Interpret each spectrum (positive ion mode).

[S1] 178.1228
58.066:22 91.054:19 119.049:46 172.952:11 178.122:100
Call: The ion is C11H16NO+. Elutes at 2.5 min.
Assigned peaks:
178.122 C11H16NO+ precursor
119.049 C8H7O+
91.054 C7H7+
58.066 C3H8N+
Possible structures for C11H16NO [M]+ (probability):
(3-formylphenyl)methyl-trimethylazanium, C[N+](C)(C)Cc1cccc(C=O)c1: 34%
(2-formylphenyl)methyl-trimethylazanium, C[N+](C)(C)Cc1ccccc1C=O: 27%
trimethyl(phenacyl)azanium, C[N+](C)(C)CC(=O)c1ccccc1: 16%
(4-formylphenyl)methyl-trimethylazanium, C[N+](C)(C)Cc1ccc(C=O)cc1: 4%
something else: 19%

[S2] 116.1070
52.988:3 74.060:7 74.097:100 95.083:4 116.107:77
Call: The ion is C6H14NO+. Likely class: Carboxylic acids and derivatives. Elutes at 11.6 min.
Assigned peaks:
116.107 C6H14NO+ precursor
74.097 C4H12N+
74.060 C3H8NO+

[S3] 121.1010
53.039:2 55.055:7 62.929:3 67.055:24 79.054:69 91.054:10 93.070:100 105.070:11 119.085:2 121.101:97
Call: The ion is C9H13+. Elutes at 8.3 min.
Assigned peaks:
121.101 C9H13+ precursor
105.070 C8H9+
93.070 C7H9+
91.054 C7H7+
79.054 C6H7+
67.055 C5H7+
55.055 C4H7+

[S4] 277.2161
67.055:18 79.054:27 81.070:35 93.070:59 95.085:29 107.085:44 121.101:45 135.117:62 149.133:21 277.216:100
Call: The ion is C18H29O2+. Elutes at 6.5 min.
Assigned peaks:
277.216 C18H29O2+ precursor
149.133 C11H17+
135.117 C10H15+
121.101 C9H13+
107.085 C8H11+
95.085 C7H11+
93.070 C7H9+
81.070 C6H9+
79.054 C6H7+
67.055 C5H7+

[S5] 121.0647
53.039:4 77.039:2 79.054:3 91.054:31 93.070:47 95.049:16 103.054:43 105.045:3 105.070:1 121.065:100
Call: The ion is C8H9O+. Likely class: Benzene and substituted derivatives. Elutes at 4.2 min.
Assigned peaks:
121.065 C8H9O+ precursor
103.054 C8H7+
95.049 C6H7O+
93.070 C7H9+
91.054 C7H7+
79.054 C6H7+
77.039 C6H5+
53.039 C4H5+

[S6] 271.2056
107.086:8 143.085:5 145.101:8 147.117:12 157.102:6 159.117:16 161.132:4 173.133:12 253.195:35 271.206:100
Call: The ion is C19H27O+. Likely class: Steroids and steroid derivatives. Elutes at 4.7 min.
Assigned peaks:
271.206 C19H27O+ precursor
253.195 C19H25+
173.133 C13H17+
161.132 C12H17+
159.117 C12H15+
157.102 C12H13+
147.117 C11H15+
145.101 C11H13+
143.085 C11H11+
107.086 C8H11+

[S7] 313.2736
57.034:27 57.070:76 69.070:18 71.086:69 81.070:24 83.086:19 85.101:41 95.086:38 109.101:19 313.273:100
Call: The ion is C19H37O3+. Likely class: Glycerolipids. Elutes at 7.7 min.
Assigned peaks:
313.273 C19H37O3+ precursor
109.101 C8H13+
95.086 C7H11+
85.101 C6H13+
83.086 C6H11+
81.070 C6H9+
71.086 C5H11+
69.070 C5H9+
57.070 C4H9+
57.034 C3H5O+

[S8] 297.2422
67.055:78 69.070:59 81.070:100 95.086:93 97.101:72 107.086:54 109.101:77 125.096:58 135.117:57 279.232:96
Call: The ion is C18H33O3+. Elutes at 6.9 min.
Assigned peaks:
279.232 C18H31O2+
135.117 C10H15+
125.096 C8H13O+
109.101 C8H13+
107.086 C8H11+
97.101 C7H13+
95.086 C7H11+
81.070 C6H9+
69.070 C5H9+
67.055 C5H7+

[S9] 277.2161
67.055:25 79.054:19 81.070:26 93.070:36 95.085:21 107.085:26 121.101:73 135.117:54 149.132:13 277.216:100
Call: The ion is C18H29O2+. Elutes at 6.2 min.
Assigned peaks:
277.216 C18H29O2+ precursor
149.132 C11H17+
135.117 C10H15+
121.101 C9H13+
107.085 C8H11+
95.085 C7H11+
93.070 C7H9+
81.070 C6H9+
79.054 C6H7+
67.055 C5H7+

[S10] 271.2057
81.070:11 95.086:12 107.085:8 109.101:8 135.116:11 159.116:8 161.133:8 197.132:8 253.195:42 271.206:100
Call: The ion is C19H27O+. Likely class: Steroids and steroid derivatives. Elutes at 4.0 min.
Assigned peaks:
271.206 C19H27O+ precursor
253.195 C19H25+
197.132 C15H17+
161.133 C12H17+
159.116 C12H15+
135.116 C10H15+
109.101 C8H13+
107.085 C8H11+
95.086 C7H11+
81.070 C6H9+

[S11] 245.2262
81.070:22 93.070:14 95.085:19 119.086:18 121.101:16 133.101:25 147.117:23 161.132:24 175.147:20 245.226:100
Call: The ion is C18H29+. Elutes at 7.6 min.
Assigned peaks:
245.226 C18H29+ precursor
175.147 C13H19+
161.132 C12H17+
147.117 C11H15+
133.101 C10H13+
121.101 C9H13+
119.086 C9H11+
95.085 C7H11+
93.070 C7H9+
81.070 C6H9+

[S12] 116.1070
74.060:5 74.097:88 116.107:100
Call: The ion is C6H14NO+. Elutes at 10.8 min.
Assigned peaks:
116.107 C6H14NO+ precursor
74.097 C4H12N+
74.060 C3H8NO+

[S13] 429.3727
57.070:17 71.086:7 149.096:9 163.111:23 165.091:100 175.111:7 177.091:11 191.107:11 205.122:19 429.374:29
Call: The ion is C29H49O2+. Elutes at 10.1 min.
Assigned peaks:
429.374 C29H49O2+ precursor
205.122 C13H17O2+
191.107 C12H15O2+
177.091 C11H13O2+
175.111 C12H15O+
165.091 C10H13O2+
163.111 C11H15O+
149.096 C10H13O+
71.086 C5H11+
57.070 C4H9+

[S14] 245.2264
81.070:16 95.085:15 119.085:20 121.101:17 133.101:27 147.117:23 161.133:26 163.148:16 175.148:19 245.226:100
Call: The ion is C18H29+. Elutes at 8.0 min.
Assigned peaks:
245.226 C18H29+ precursor
175.148 C13H19+
163.148 C12H19+
161.133 C12H17+
147.117 C11H15+
133.101 C10H13+
121.101 C9H13+
119.085 C9H11+
95.085 C7H11+
81.070 C6H9+

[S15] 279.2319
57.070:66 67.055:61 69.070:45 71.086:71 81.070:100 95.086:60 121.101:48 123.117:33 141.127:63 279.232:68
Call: The ion is C18H31O2+. Elutes at 8.2 min.
Assigned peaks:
279.232 C18H31O2+ precursor
141.127 C9H17O+
123.117 C9H15+
121.101 C9H13+
95.086 C7H11+
81.070 C6H9+
71.086 C5H11+
69.070 C5H9+
67.055 C5H7+
57.070 C4H9+

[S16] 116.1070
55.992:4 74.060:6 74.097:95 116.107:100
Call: The ion is C6H14NO+. Likely class: Carboxylic acids and derivatives. Elutes at 10.3 min.
Assigned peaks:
116.107 C6H14NO+ precursor
74.097 C4H12N+
74.060 C3H8NO+

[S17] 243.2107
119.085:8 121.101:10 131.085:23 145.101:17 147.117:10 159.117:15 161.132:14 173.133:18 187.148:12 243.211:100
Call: The ion is C18H27+. Elutes at 7.6 min.
Assigned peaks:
243.211 C18H27+ precursor
187.148 C14H19+
173.133 C13H17+
161.132 C12H17+
159.117 C12H15+
147.117 C11H15+
145.101 C11H13+
131.085 C10H11+
121.101 C9H13+
119.085 C9H11+
Possible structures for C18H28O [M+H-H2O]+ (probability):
CCC=CCC=CCC=CC=CC(O)CC=CCC (in silico): 4%
CCC=CCC=CC=CC(O)CC=CCC=CCC (in silico): 3%
CCC=CCC=CCC=CCC=CC=CC(O)CC (in silico): 3%
something else: 90%

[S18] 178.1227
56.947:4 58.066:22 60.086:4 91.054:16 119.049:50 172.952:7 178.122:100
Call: The ion is C11H16NO+. Elutes at 2.1 min.
Assigned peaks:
178.122 C11H16NO+ precursor
119.049 C8H7O+
91.054 C7H7+
58.066 C3H8N+
Possible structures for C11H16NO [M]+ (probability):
(3-formylphenyl)methyl-trimethylazanium, C[N+](C)(C)Cc1cccc(C=O)c1: 34%
(2-formylphenyl)methyl-trimethylazanium, C[N+](C)(C)Cc1ccccc1C=O: 27%
trimethyl(phenacyl)azanium, C[N+](C)(C)CC(=O)c1ccccc1: 16%
(4-formylphenyl)methyl-trimethylazanium, C[N+](C)(C)Cc1ccc(C=O)cc1: 4%
something else: 19%

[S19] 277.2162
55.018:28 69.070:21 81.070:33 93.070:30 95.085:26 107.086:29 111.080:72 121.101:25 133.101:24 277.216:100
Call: The ion is C18H29O2+. Elutes at 7.8 min.
Assigned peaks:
277.216 C18H29O2+ precursor
133.101 C10H13+
121.101 C9H13+
111.080 C7H11O+
107.086 C8H11+
95.085 C7H11+
93.070 C7H9+
81.070 C6H9+
69.070 C5H9+
55.018 C3H3O+

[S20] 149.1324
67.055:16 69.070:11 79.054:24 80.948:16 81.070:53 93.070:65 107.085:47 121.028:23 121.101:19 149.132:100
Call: The ion is C11H17+. Elutes at 8.3 min.
Assigned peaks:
149.132 C11H17+ precursor
121.101 C9H13+
107.085 C8H11+
93.070 C7H9+
81.070 C6H9+
79.054 C6H7+
69.070 C5H9+
67.055 C5H7+

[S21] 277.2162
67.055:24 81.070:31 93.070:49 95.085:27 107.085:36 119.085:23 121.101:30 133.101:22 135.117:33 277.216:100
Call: The ion is C18H29O2+. Elutes at 6.9 min.
Assigned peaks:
277.216 C18H29O2+ precursor
135.117 C10H15+
133.101 C10H13+
121.101 C9H13+
119.085 C9H11+
107.085 C8H11+
95.085 C7H11+
93.070 C7H9+
81.070 C6H9+
67.055 C5H7+

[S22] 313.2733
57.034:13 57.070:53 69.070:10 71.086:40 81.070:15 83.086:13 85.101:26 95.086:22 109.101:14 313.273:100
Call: The ion is C19H37O3+. Elutes at 6.7 min.
Assigned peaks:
313.273 C19H37O3+ precursor
109.101 C8H13+
95.086 C7H11+
85.101 C6H13+
83.086 C6H11+
81.070 C6H9+
71.086 C5H11+
69.070 C5H9+
57.070 C4H9+
57.034 C3H5O+

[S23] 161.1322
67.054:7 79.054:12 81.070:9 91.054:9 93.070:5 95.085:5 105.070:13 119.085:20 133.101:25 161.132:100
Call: The ion is C12H17+. Elutes at 7.4 min.
Assigned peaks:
161.132 C12H17+ precursor
133.101 C10H13+
119.085 C9H11+
105.070 C8H9+
95.085 C7H11+
93.070 C7H9+
91.054 C7H7+
81.070 C6H9+
79.054 C6H7+
67.054 C5H7+

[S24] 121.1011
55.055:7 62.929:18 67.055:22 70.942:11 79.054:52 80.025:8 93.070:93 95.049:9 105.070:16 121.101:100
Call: The ion is C9H13+. Elutes at 7.9 min.
Assigned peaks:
121.101 C9H13+ precursor
105.070 C8H9+
93.070 C7H9+
79.054 C6H7+
67.055 C5H7+
55.055 C4H7+
Possible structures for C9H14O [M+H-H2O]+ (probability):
cyclonona-2,6-dien-1-ol, OC1C=CCCC=CCC1: 4%
nona-3,5,7-trien-2-ol, CC=CC=CC=CC(C)O: 3%
something else: 93%

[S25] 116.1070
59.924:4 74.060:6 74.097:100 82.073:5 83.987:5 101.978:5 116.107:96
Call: The ion is C6H14NO+. Likely class: Carboxylic acids and derivatives. Elutes at 11.1 min.
Assigned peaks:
116.107 C6H14NO+ precursor
74.097 C4H12N+
74.060 C3H8NO+

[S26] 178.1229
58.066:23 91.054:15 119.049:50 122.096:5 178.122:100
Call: The ion is C11H16NO+. Likely class: Benzene and substituted derivatives. Elutes at 2.9 min.
Assigned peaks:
178.122 C11H16NO+ precursor
122.096 C8H12N+
119.049 C8H7O+
91.054 C7H7+
58.066 C3H8N+
Possible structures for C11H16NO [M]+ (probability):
(3-formylphenyl)methyl-trimethylazanium, C[N+](C)(C)Cc1cccc(C=O)c1: 34%
(2-formylphenyl)methyl-trimethylazanium, C[N+](C)(C)Cc1ccccc1C=O: 27%
trimethyl(phenacyl)azanium, C[N+](C)(C)CC(=O)c1ccccc1: 16%
(4-formylphenyl)methyl-trimethylazanium, C[N+](C)(C)Cc1ccc(C=O)cc1: 4%
something else: 19%

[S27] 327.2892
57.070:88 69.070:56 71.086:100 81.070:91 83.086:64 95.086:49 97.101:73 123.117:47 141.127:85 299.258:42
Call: The ion is C20H39O3+. Elutes at 8.5 min.
Assigned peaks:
299.258 C18H35O3+
141.127 C9H17O+
123.117 C9H15+
97.101 C7H13+
95.086 C7H11+
83.086 C6H11+
81.070 C6H9+
71.086 C5H11+
69.070 C5H9+
57.070 C4H9+

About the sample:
Source given for the study: environmental samples
Instrument: Q Exactive
This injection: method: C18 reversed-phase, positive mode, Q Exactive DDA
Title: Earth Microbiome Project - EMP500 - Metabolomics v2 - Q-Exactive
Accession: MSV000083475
